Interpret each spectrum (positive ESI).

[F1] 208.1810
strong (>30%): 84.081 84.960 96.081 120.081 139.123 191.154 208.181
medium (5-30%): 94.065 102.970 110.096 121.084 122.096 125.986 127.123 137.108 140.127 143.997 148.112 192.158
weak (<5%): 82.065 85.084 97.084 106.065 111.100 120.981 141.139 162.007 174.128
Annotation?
Ion formula probably C12H22N3+. Another ion of the same compound would help confirm this. Confidence 0.54. It comes off at 6.2 min.
Annotated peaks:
- 208.181 C12H22N3+ (precursor)
- 191.154 C12H19N2+ (loss of NH3)
- 148.112 C10H14N+ (loss of C2H8N2)
- 139.123 C8H15N2+ (loss of C4H7N)
- 137.108 C8H13N2+ (loss of C4H9N)
- 127.123 C7H15N2+ (loss of C5H7N)
- 122.096 C8H12N+ (loss of C4H10N2)
- 120.081 C8H10N+ (loss of C4H12N2)
- 110.096 C7H12N+ (loss of C5H10N2)
- 96.081 C6H10N+ (loss of C6H12N2)
- 94.065 C6H8N+ (loss of C6H14N2)
- 84.081 C5H10N+ (loss of C7H12N2)

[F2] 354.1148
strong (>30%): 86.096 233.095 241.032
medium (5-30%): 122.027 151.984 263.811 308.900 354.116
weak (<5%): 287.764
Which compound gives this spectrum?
C12H24N3O5S2+; most likely C12H23N3O5S2 as [M+H]+. No structure assigned. Class: Carboxylic acids and derivatives. Confidence 0.95. It comes off at 5.9 min.
Ranked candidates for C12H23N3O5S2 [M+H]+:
- CCC(C)C(N)C(=O)NC(CSSCC(N)C(=O)O)C(=O)O (in silico) (0.06)
- CC(C)CC(N)C(=O)NC(CSSCC(N)C(=O)O)C(=O)O (in silico) (0.06)
- not listed (0.88)
Annotated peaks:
- 354.116 C12H24N3O5S2+ (precursor)
- 241.032 C6H13N2O4S2+ (loss of C6H11NO)
- 233.095 C9H17N2O3S+ (loss of C3H7NO2S)
- 151.984 C3H6NO2S2+
- 122.027 C3H8NO2S+
- 86.096 C5H12N+

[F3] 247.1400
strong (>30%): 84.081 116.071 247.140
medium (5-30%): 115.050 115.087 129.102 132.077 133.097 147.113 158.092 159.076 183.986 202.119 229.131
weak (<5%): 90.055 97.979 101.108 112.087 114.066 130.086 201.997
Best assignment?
C9H19N4O4+; most likely C9H18N4O4 as [M+H]+. No structure assigned. Class: Carboxylic acids and derivatives. Confidence 0.97. It comes off at 6.6 min.
Ranked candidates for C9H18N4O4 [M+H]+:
- N-omega-carboxyethyl-arginine, CC(NC(N)=NCCCC(N)C(=O)O)C(=O)O (0.26)
- N=C(NCCCC(N)C(=O)O)NCCC(=O)O (in silico) (0.03)
- not listed (0.71)
Annotated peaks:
- 247.140 C9H19N4O4+ (precursor)
- 229.131 C9H17N4O3+ (loss of H2O)
- 202.119 C8H16N3O3+ (loss of CH3NO)
- 159.076 C6H11N2O3+ (loss of C3H8N2O)
- 158.092 C6H12N3O2+ (loss of C3H7NO2)
- 147.113 C6H15N2O2+ (loss of C3H4N2O2)
- 133.097 C5H13N2O2+ (loss of C4H6N2O2)
- 132.077 C4H10N3O2+ (loss of C5H9NO2)
- 130.086 C6H12NO2+ (loss of C3H7N3O2)
- 129.102 C6H13N2O+ (loss of C3H6N2O3)
- 116.071 C5H10NO2+ (loss of C4H9N3O2)
- 115.087 C5H11N2O+ (loss of C4H8N2O3)
- 115.050 C4H7N2O2+ (loss of C5H12N2O2)
- 114.066 C4H8N3O+ (loss of C5H11NO3)
- 112.087 C5H10N3+ (loss of C4H9NO4)
- 101.108 C5H13N2+ (loss of C4H6N2O4)
- 90.055 C3H8NO2+ (loss of C6H11N3O2)
- 84.081 C5H10N+ (loss of C4H9N3O4)

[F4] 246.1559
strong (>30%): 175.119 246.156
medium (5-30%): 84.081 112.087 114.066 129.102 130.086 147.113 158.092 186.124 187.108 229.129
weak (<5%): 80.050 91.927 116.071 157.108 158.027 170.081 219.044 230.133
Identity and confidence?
C9H20N5O3+; most likely C9H19N5O3 as [M+H]+. No structure assigned. Class: Carboxylic acids and derivatives. Confidence 0.98. It comes off at 6.5 min.
Ranked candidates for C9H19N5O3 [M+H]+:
- alanylarginine, CC(N)C(=O)NC(CCCN=C(N)N)C(=O)O (0.08)
- Arginylalanine, CC(NC(=O)C(N)CCCNC(=N)N)C(=O)O (0.08)
- not listed (0.84)
Annotated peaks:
- 246.156 C9H20N5O3+ (precursor)
- 229.129 C9H17N4O3+ (loss of NH3)
- 187.108 C8H15N2O3+ (loss of CH5N3)
- 186.124 C8H16N3O2+ (loss of CH4N2O)
- 175.119 C6H15N4O2+ (loss of C3H5NO)
- 158.092 C6H12N3O2+ (loss of C3H8N2O)
- 157.108 C6H13N4O+ (loss of C3H7NO2)
- 147.113 C6H15N2O2+ (loss of C3H5N3O)
- 130.086 C6H12NO2+ (loss of C3H8N4O)
- 129.102 C6H13N2O+ (loss of C3H7N3O2)
- 116.071 C5H10NO2+ (loss of C4H10N4O)
- 114.066 C4H8N3O+ (loss of C5H12N2O2)
- 112.087 C5H10N3+ (loss of C4H10N2O3)
- 84.081 C5H10N+ (loss of C4H10N4O3)
- 80.050 C5H6N+ (loss of C4H14N4O3)

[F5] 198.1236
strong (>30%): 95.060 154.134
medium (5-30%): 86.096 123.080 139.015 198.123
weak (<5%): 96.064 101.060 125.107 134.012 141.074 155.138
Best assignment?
Ion formula C9H16N3O2+; adduct and structure open. Confidence 0.96. It comes off at 6.8 min.
Ranked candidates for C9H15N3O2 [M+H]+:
- Hercynine, C[N+](C)(C)C(Cc1cnc[nH]1)C(=O)[O-] (0.38)
- not listed (0.62)
Annotated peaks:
- 198.123 C9H16N3O2+ (precursor)
- 154.134 C8H16N3+ (loss of CO2)
- 123.080 C8H11O+ (loss of CH5N3O)
- 95.060 C5H7N2+ (loss of C4H9NO2)
- 86.096 C5H12N+ (loss of C4H4N2O2)

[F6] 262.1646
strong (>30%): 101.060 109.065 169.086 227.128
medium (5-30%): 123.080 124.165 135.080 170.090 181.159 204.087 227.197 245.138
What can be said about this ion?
Ion formula C12H24NO5+; adduct and structure open. Confidence 1.00. It comes off at 12.1 min.
Annotated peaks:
- 245.138 C12H21O5+ (loss of NH3)
- 227.128 C12H19O4+ (loss of H2O + NH3)
- 204.087 C8H14NO5+ (loss of C4H10)
- 169.086 C9H13O3+ (loss of C3H11NO2)
- 135.080 C9H11O+ (loss of C3H13NO4)
- 123.080 C8H11O+ (loss of C4H13NO4)
- 109.065 C7H9O+ (loss of C5H15NO4)
- 101.060 C5H9O2+ (loss of C7H15NO3)

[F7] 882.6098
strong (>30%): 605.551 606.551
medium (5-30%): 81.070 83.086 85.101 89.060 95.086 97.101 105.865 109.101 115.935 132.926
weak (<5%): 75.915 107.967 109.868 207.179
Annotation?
Fragments are those of a phosphatidylinositol. Mass fits PI 36:1, C45H85O13P, as [M+NH4]+. Only the total of carbons and double bonds is known. It comes off at 12.6 min.
Annotated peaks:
- 605.551 C39H73O4+
- 109.101 C8H13+
- 97.101 C7H13+
- 95.086 C7H11+
- 85.101 C6H13+
- 83.086 C6H11+
- 81.070 C6H9+

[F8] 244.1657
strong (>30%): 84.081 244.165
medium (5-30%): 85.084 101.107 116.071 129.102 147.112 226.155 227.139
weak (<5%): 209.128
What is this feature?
Ion formula C11H22N3O3+; adduct and structure open. Class: Carboxylic acids and derivatives. Confidence 1.00. It comes off at 6.7 min.
Annotated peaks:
- 244.165 C11H22N3O3+ (precursor)
- 227.139 C11H19N2O3+ (loss of NH3)
- 226.155 C11H20N3O2+ (loss of H2O)
- 147.112 C6H15N2O2+ (loss of C5H7NO)
- 129.102 C6H13N2O+ (loss of C5H9NO2)
- 116.071 C5H10NO2+ (loss of C6H12N2O)
- 101.107 C5H13N2+ (loss of C6H9NO3)
- 84.081 C5H10N+ (loss of C6H12N2O3)

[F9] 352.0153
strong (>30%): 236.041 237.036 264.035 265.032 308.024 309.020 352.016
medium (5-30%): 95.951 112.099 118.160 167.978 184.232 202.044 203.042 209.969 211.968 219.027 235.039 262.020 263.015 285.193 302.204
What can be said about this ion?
Not annotated. It comes off at 6.1 min.

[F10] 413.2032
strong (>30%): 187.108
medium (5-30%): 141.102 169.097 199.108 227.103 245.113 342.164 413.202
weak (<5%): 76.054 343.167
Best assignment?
C18H29N4O7+; most likely C18H28N4O7 as [M+H]+. No structure assigned. Class: Polypeptides. Confidence 0.95. It comes off at 6.0 min.
Ranked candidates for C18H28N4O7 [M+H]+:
- CC(NC(=O)C1CCCN1C(=O)C(CCC(=O)O)NC(=O)C1CCCN1)C(=O)O (in silico) (0.16)
- CC(NC(=O)C1CCCN1C(=O)C1CCCN1C(=O)C(N)CCC(=O)O)C(=O)O (in silico) (0.03)
- not listed (0.81)
Annotated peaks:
- 413.202 C18H29N4O7+ (precursor)
- 342.164 C15H24N3O6+ (loss of C3H5NO)
- 245.113 C10H17N2O5+ (loss of C8H12N2O2)
- 227.103 C10H15N2O4+ (loss of C8H14N2O3)
- 199.108 C9H15N2O3+
- 187.108 C8H15N2O3+
- 169.097 C8H13N2O2+
- 141.102 C7H13N2O+

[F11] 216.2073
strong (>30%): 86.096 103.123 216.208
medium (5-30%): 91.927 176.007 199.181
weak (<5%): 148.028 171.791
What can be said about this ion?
C11H26N3O+; most likely C11H25N3O as [M+H]+. No structure assigned. Class: Carboxylic acids and derivatives. Confidence 0.90. It comes off at 5.9 min.
Ranked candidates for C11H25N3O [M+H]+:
- CC(C)CC(N)C(=O)NCCCCCN (in silico) (0.12)
- CCC(C)C(N)C(=O)NCCCCCN (in silico) (0.07)
- not listed (0.81)
Annotated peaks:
- 216.208 C11H26N3O+ (precursor)
- 199.181 C11H23N2O+ (loss of NH3)
- 103.123 C5H15N2+ (loss of C6H11NO)
- 86.096 C5H12N+ (loss of C6H14N2O)

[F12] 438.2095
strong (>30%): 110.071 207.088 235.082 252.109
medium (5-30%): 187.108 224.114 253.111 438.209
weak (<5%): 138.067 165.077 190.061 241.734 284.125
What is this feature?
C18H28N7O6+; most likely C18H27N7O6 as [M+H]+. No structure assigned. Class: Polypeptides. Confidence 1.00. It comes off at 6.7 min.
Ranked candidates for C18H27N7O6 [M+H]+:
- CC(NC(=O)C1CCCN1C(=O)C(CC(N)=O)NC(=O)C(N)Cc1cnc[nH]1)C(=O)O (in silico) (0.22)
- not listed (0.78)
Annotated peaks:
- 438.209 C18H28N7O6+ (precursor)
- 252.109 C10H14N5O3+ (loss of C8H14N2O3)
- 235.082 C10H11N4O3+
- 224.114 C9H14N5O2+
- 207.088 C9H11N4O2+
- 190.061 C9H8N3O2+
- 187.108 C8H15N2O3+
- 110.071 C5H8N3+

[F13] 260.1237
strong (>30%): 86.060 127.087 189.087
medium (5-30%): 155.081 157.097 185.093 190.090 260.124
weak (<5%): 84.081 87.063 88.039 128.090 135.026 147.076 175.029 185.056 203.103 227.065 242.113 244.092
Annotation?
Ion formula C10H18N3O5+; adduct and structure open. Class: Carboxylic acids and derivatives. Confidence 1.00. It comes off at 5.8 min.
Annotated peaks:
- 260.124 C10H18N3O5+ (precursor)
- 244.092 C9H14N3O5+ (loss of CH4)
- 189.087 C7H13N2O4+ (loss of C3H5NO)
- 185.093 C8H13N2O3+ (loss of C2H5NO2)
- 157.097 C7H13N2O2+ (loss of C3H5NO3)
- 155.081 C7H11N2O2+ (loss of C3H7NO3)
- 127.087 C6H11N2O+ (loss of C4H7NO4)
- 86.060 C4H8NO+ (loss of C6H10N2O4)

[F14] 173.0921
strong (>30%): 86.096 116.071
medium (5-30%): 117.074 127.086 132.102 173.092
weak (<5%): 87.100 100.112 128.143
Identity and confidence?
Glycyl-L-proline, NCC(=O)N1CCCC1C(=O)O or a close isomer (C7H12N2O3, [M+H]+). Class: Carboxylic acids and derivatives. Confidence 0.92. It comes off at 5.8 min.
Ranked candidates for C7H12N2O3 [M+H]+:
- Glycyl-L-proline, NCC(=O)N1CCCC1C(=O)O (0.92)
- not listed (0.08)
Annotated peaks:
- 173.092 C7H13N2O3+ (precursor)
- 127.086 C6H11N2O+ (loss of CH2O2)
- 116.071 C5H10NO2+ (loss of C2H3NO)
- 86.096 C5H12N+ (loss of C2HNO3)

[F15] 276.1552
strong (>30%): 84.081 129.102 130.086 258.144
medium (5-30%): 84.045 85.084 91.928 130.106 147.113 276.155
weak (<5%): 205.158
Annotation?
C11H22N3O5+; most likely C11H21N3O5 as [M+H]+. No structure assigned. Class: Carboxylic acids and derivatives. Confidence 0.95. It comes off at 6.8 min.
Ranked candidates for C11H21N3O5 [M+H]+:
- H-Glu-Lys-OH, NCCCCC(NC(=O)C(N)CCC(=O)O)C(=O)O (0.44)
- gamma-Glutamyllysine, NCCCCC(NC(=O)CCC(N)C(=O)O)C(=O)O (0.20)
- lysylglutamic acid, NCCCCC(N)C(=O)NC(CCC(=O)O)C(=O)O (0.11)
- not listed (0.25)
Annotated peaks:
- 276.155 C11H22N3O5+ (precursor)
- 258.144 C11H20N3O4+ (loss of H2O)
- 147.113 C6H15N2O2+ (loss of C5H7NO3)
- 130.086 C6H12NO2+ (loss of C5H10N2O3)
- 129.102 C6H13N2O+ (loss of C5H9NO4)
- 84.081 C5H10N+ (loss of C6H12N2O5)
- 84.045 C4H6NO+ (loss of C7H16N2O4)

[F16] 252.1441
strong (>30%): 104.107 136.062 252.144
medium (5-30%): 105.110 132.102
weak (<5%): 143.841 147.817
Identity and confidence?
Unknown. It comes off at 11.9 min.

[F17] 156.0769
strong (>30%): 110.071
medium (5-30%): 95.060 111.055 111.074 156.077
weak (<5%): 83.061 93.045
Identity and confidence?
Neutral formula C6H9N3O2 ([M+H]+); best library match histidine, SMILES NC(Cc1cnc[nH]1)C(=O)O. Class: Organic acids and derivatives > Carboxylic acids and derivatives. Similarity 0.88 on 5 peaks. It comes off at 10.7 min.
Annotated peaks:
- 156.077 C6H10N3O2+ (precursor)
- 110.071 C5H8N3+ histidine immonium
- 95.060 C5H7N2+ (loss of CH3NO2)
- 93.045 C5H5N2+ (loss of CH5NO2)
- 83.061 C4H7N2+ (*Cc1cnc[nH]1)

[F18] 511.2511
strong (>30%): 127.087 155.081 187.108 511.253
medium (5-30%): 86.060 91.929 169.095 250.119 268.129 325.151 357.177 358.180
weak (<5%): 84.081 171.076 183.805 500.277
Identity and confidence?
C22H35N6O8+; most likely C22H34N6O8 as [M+H]+. No structure assigned. Class: Polypeptides. Confidence 0.99. It comes off at 6.4 min.
Ranked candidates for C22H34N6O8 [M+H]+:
- CC(NC(=O)C1CCCN1C(=O)CNC(=O)C1CC(O)CN1C(=O)C1CCCN1C(=O)CN)C(=O)O (0.44)
- not listed (0.56)
Annotated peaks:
- 511.253 C22H35N6O8+ (precursor)
- 357.177 C15H25N4O6+ (loss of C7H10N2O2)
- 325.151 C14H21N4O5+ (loss of C8H14N2O3)
- 268.129 C12H18N3O4+
- 250.119 C12H16N3O3+
- 187.108 C8H15N2O3+
- 171.076 C7H11N2O3+
- 169.095 C6H11N5O+•
- 155.081 C7H11N2O2+
- 127.087 C6H11N2O+
- 86.060 C4H8NO+

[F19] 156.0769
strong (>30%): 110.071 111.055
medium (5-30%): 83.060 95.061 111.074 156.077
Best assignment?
[M+H]+ of C6H9N3O2. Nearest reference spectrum histidine, NC(Cc1cnc[nH]1)C(=O)O; the fit is partial, so an isomer is as likely. Belongs to Organic acids and derivatives / Carboxylic acids and derivatives. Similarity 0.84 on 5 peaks. It comes off at 10.2 min.
Annotated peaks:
- 156.077 C6H10N3O2+ (precursor)
- 110.071 C5H8N3+ (loss of CH2O2)
- 95.061 C5H7N2+ (loss of CH3NO2)
- 83.060 C4H7N2+ (loss of C2H3NO2)

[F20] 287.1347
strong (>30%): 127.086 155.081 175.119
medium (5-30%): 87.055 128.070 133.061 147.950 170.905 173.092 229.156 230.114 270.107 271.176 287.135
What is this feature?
C11H19N4O5+; most likely C11H18N4O5 as [M+H]+. No structure assigned. Confidence 0.73. It comes off at 6.0 min.
Ranked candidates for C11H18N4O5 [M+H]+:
- NCC(=O)N1CCCC1C(=O)NCC(=O)NCC(=O)O (0.14)
- not listed (0.86)
Annotated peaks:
- 287.135 C11H19N4O5+ (precursor)
- 230.114 C9H16N3O4+ (loss of C2H3NO)
- 175.119 C6H15N4O2+ (loss of C5H4O3)
- 173.092 C7H13N2O3+ (loss of C4H6N2O2)
- 155.081 C7H11N2O2+ (loss of C4H8N2O3)
- 133.061 C4H9N2O3+ (loss of C7H10N2O2)
- 128.070 C6H10NO2+ (loss of C5H9N3O3)
- 127.086 C6H11N2O+ (loss of C5H8N2O4)
- 87.055 C3H7N2O+

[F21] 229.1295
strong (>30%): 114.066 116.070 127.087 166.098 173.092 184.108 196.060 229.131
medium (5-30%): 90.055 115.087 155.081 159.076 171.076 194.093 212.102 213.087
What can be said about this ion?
C9H17N4O3+; most likely C9H16N4O3 as [M+H]+. No structure assigned. Class: Carboxylic acids and derivatives. Confidence 0.96. It comes off at 5.9 min.
Ranked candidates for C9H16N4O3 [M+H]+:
- CC1NC(=NCCCC(N)C(=O)O)N=C1O (0.46)
- not listed (0.54)
Annotated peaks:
- 229.131 C9H17N4O3+ (precursor)
- 212.102 C9H14N3O3+ (loss of NH3)
- 194.093 C9H12N3O2+ (loss of H2O + NH3)
- 184.108 C8H14N3O2+ (loss of CH3NO)
- 173.092 C7H13N2O3+ (loss of C2H4N2)
- 171.076 C7H11N2O3+ (loss of C2H6N2)
- 166.098 C8H12N3O+ (loss of CH5NO2)
- 159.076 C6H11N2O3+ (loss of C3H6N2)
- 155.081 C7H11N2O2+ (loss of C2H6N2O)
- 127.087 C6H11N2O+ (loss of C3H6N2O2)
- 116.070 C5H10NO2+ (loss of C4H7N3O)
- 115.087 C5H11N2O+ (loss of C4H6N2O2)
- 114.066 C4H8N3O+ (loss of C5H9NO2)
- 90.055 C3H8NO2+ (loss of C6H9N3O)

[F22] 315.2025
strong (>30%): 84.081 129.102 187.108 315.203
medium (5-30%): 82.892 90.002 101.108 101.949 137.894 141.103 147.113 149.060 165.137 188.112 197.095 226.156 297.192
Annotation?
C14H27N4O4+; most likely C14H26N4O4 as [M+H]+. No structure assigned. Confidence 0.98. It comes off at 6.8 min.
Ranked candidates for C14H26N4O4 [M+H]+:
- Lys-Pro-Ala, CC(NC(=O)C1CCCN1C(=O)C(N)CCCCN)C(=O)O (0.38)
- not listed (0.62)
Annotated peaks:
- 315.203 C14H27N4O4+ (precursor)
- 297.192 C14H25N4O3+ (loss of H2O)
- 187.108 C8H15N2O3+ (loss of C6H12N2O)
- 149.060 C9H9O2+ (loss of C5H18N4O2)
- 147.113 C6H15N2O2+ (loss of C8H12N2O2)
- 141.103 C7H13N2O+ (loss of C7H14N2O3)
- 129.102 C6H13N2O+ (loss of C8H14N2O3)
- 101.108 C5H13N2+
- 84.081 C5H10N+

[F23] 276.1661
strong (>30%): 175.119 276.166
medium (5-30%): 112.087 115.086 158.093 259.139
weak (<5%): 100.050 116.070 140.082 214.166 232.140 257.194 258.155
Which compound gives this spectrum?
C10H22N5O4+; most likely C10H21N5O4 as [M+H]+. No structure assigned. Class: Carboxylic acids and derivatives. Confidence 0.96. It comes off at 6.4 min.
Ranked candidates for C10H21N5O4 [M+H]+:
- CC(O)C(N)C(=O)NC(CCCN=C(N)N)C(=O)O (0.27)
- Arginylthreonine, CC(O)C(NC(=O)C(N)CCCNC(=N)N)C(=O)O (0.07)
- not listed (0.66)
Annotated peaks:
- 276.166 C10H22N5O4+ (precursor)
- 259.139 C10H19N4O4+ (loss of NH3)
- 258.155 C10H20N5O3+ (loss of H2O)
- 232.140 C8H18N5O3+ (loss of C2H4O)
- 214.166 C9H20N5O+ (loss of CH2O3)
- 175.119 C6H15N4O2+ (loss of C4H7NO2)
- 158.093 C6H12N3O2+ (loss of C4H10N2O2)
- 140.082 C6H10N3O+ (loss of C4H12N2O3)
- 116.070 C5H10NO2+ (loss of C5H12N4O2)
- 115.086 C5H11N2O+ (loss of C5H11N3O3)
- 112.087 C5H10N3+ (loss of C5H12N2O4)
- 100.050 C3H6N3O+ (loss of C7H16N2O3)

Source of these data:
Species: Homo sapiens
MS platform: Q Exactive
Preparation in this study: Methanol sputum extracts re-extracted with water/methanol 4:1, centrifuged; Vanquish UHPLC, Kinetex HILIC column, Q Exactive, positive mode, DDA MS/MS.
Sample: aspergillus reads: absent; clinical group: cystic fibrosis; method: HILIC positive DDA Q Exactive; material: sputum; extract: methanol, then water/methanol 4:1; treatment: tobramycin
Title: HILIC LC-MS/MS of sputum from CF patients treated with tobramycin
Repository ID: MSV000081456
